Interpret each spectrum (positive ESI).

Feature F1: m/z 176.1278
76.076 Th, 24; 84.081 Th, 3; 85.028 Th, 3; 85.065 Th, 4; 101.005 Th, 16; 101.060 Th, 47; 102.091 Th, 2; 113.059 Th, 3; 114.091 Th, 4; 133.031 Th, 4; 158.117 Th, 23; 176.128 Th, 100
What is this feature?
Likely formula C8H17NO3 ([M+H]+, ion C8H18NO3+). Elutes at 19 s.
Annotated peaks: 176.128 C8H18NO3+ (precursor); 158.117 C8H16NO2+; 114.091 C6H12NO+; 113.059 C6H9O2+; 102.091 C5H12NO+; 101.060 C5H9O2+; 85.065 C5H9O+; 85.028 C4H5O2+; 84.081 C5H10N+; 76.076 C3H10NO+

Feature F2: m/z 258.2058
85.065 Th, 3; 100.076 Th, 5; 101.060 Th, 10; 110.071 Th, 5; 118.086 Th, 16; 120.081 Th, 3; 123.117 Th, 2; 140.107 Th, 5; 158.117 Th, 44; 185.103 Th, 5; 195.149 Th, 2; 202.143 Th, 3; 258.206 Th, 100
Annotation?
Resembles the [M+H]+ spectrum of 4-Hydroxy-1-(2-hydroxyethyl)-2,2,6,6-tetramethylpiperidine (CC1(C)CC(O)CC(C)(C)N1CCO, m/z 202.1802); the precursor differs by +C3H4O. Formula C14H27NO3, [M+H]+. The formula is firmer than the structure. Elutes at 33 s.
Annotated peaks: 258.206 C14H28NO3+ (precursor); 158.117 C8H16NO2+; 140.107 C8H14NO+; 123.117 C9H15+; 118.086 C5H12NO2+; 101.060 C5H9O2+; 100.076 C5H10NO+; 85.065 C5H9O+

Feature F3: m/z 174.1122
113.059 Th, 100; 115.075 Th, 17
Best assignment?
Ion formula C8H16NO3+; adduct and structure open. Elutes at 34 s.
Annotated peaks: 115.075 C6H11O2+; 113.059 C6H9O2+

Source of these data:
Sample origin: Homo sapiens
Acquired on: Q Exactive
Extract: methanol-water (1:1)
Clinical group: no disease reported
Material: tooth powder
Method: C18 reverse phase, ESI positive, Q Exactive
Title: phase2 1000 teeth
